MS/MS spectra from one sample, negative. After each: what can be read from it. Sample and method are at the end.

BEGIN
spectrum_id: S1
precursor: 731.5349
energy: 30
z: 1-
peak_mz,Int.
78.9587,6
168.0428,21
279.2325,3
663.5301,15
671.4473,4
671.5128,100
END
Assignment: Fragments are those of a sphingomyelin. Mass fits SM 33:2;O2, C38H75N2O6P, as [M+HCOO]-. Retention time: 604 s.
Annotated peaks: 78.9587 O3P- | 168.0428 C4H11NO4P- | 671.5128 C37H72N2O6P- (C2H4O2 lost)

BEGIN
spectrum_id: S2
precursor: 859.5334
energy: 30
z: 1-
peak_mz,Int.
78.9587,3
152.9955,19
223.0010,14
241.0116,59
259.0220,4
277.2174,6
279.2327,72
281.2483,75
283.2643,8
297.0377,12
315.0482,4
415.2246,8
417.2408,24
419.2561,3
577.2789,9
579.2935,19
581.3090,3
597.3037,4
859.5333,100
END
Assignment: Level 3: PI 18:1_18:2 | C45H81O13P | [M-H]-. Retention time: 605 s.
Annotated peaks: 152.9955 C3H6O5P- | 223.0010 C6H8O7P- | 241.0116 C6H10O8P- | 259.0220 C6H12O9P- | 277.2174 C18H29O2- | 279.2327 C18H31O2- | 281.2483 C18H33O2- | 283.2643 C18H35O2- | 297.0377 C9H14O9P- | 315.0482 C9H16O10P- | 415.2246 C21H36O6P- | 577.2789 C27H46O11P- | 579.2935 C27H48O11P- | 597.3037 C27H50O12P- | 859.5333 C45H80O13P- (precursor)

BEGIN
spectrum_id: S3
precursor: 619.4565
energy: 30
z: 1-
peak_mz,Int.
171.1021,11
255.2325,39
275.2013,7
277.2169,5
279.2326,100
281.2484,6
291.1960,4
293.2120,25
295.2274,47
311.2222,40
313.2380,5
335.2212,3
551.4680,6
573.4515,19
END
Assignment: The ion is C35H64NaO7-. This ion alone may not settle the call. Retention time: 606 s.
Annotated peaks: 171.1021 C9H15O3- | 255.2325 C16H31O2- | 275.2013 C18H27O2- | 277.2169 C18H29O2- | 279.2326 C18H31O2- | 281.2484 C18H33O2- | 291.1960 C18H27O3- | 293.2120 C18H29O3- | 295.2274 C18H31O3- | 311.2222 C18H31O4- | 313.2380 C18H33O4- | 573.4515 C34H62NaO5- (CH2O2 lost)

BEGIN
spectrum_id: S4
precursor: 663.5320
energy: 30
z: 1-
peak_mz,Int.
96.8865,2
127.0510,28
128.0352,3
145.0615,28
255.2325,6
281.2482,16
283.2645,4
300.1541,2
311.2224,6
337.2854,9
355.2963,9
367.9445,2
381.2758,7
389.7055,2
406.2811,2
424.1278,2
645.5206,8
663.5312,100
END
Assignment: C39H71N2O6-; most likely C39H72N2O6 as [M-H]-. No structure assigned. Retention time: 604 s.
Structure candidates for C39H72N2O6 [M-H]-, most likely first: CCCCCCCCC=CCCCCCCCC(=O)OC(CCCCCCCC)CCCCCCC(=O)NC(CCC(N)=O)C(=O)O (in silico), p=0.07 | CCCCCCCCC=CCCCCCCCC(=O)OCCCCCCCCCCCCCCCC(=O)NC(CCC(N)=O)C(=O)O (in silico), p=0.05 | CCCCCCCCC=CCCCCCCCC(=O)OC(CCCCCCCCC)CCCCCC(=O)NC(CCC(N)=O)C(=O)O (in silico), p=0.04 | something else, p=0.84
Annotated peaks: 127.0510 C5H7N2O2- | 128.0352 C5H6NO3- | 145.0615 C5H9N2O3- | 255.2325 C16H31O2- | 281.2482 C18H33O2- | 283.2645 C18H35O2- | 311.2224 C18H31O4- | 337.2854 C20H37N2O2- | 355.2963 C20H39N2O3- | 381.2758 C21H37N2O4- | 645.5206 C39H69N2O5- (H2O lost) | 663.5312 C39H71N2O6- (precursor)

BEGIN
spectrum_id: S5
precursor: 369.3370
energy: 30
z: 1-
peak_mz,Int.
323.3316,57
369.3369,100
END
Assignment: The ion is C23H45O3-. Retention time: 606 s.
Annotated peaks: 323.3316 C22H43O- (CH2O2 lost) | 369.3369 C23H45O3- (precursor)

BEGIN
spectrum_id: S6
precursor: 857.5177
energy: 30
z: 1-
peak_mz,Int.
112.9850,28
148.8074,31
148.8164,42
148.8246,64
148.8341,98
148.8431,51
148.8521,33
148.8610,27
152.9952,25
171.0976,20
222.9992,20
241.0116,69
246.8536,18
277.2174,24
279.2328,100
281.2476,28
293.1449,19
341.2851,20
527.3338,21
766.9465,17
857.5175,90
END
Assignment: PI 18:2_18:2, C45H79O13P, [M-H]-; phosphatidylinositol by its class-specific fragments. Retention time: 605 s.
Annotated peaks: 152.9952 C3H6O5P- | 241.0116 C6H10O8P- | 277.2174 C18H29O2- | 279.2328 C18H31O2- | 281.2476 C18H33O2- | 341.2851 C24H37O- | 527.3338 C25H52O9P- | 857.5175 C45H78O13P- (precursor)

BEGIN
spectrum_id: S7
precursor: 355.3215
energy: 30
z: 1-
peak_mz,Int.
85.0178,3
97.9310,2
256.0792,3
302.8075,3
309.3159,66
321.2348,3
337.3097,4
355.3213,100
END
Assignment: The ion is C22H43O3-. Retention time: 605 s.
Annotated peaks: 309.3159 C21H41O- (CH2O2 lost) | 337.3097 C22H41O2- (H2O lost) | 355.3213 C22H43O3- (precursor)

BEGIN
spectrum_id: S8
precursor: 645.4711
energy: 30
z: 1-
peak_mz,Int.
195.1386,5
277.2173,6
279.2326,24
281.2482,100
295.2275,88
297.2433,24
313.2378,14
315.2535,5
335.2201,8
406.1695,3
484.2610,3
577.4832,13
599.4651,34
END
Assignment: The ion is C37H66NaO7-. This ion alone may not settle the call. Retention time: 604 s.
Annotated peaks: 195.1386 C12H19O2- | 277.2173 C18H29O2- | 279.2326 C18H31O2- | 281.2482 C18H33O2- | 295.2275 C18H31O3- | 297.2433 C18H33O3- | 313.2378 C18H33O4- | 315.2535 C18H35O4- | 335.2201 C18H32NaO4- | 599.4651 C36H64NaO5- (CH2O2 lost)

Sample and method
Sample origin: Helicoverpa armigera
Acquired on: Thermo Fusion Tribrid Orbitrap
Sample: material: whole larvae; method: negative mode; time: early response (0.5-6 h); treatment: artificial diet with rCanPI-7 protease inhibitor; medium: artificial diet; chromatography: Reversed phase; ACQUITY UPLC HSS T3 (100 x 2.1mm,1.8um)
Title: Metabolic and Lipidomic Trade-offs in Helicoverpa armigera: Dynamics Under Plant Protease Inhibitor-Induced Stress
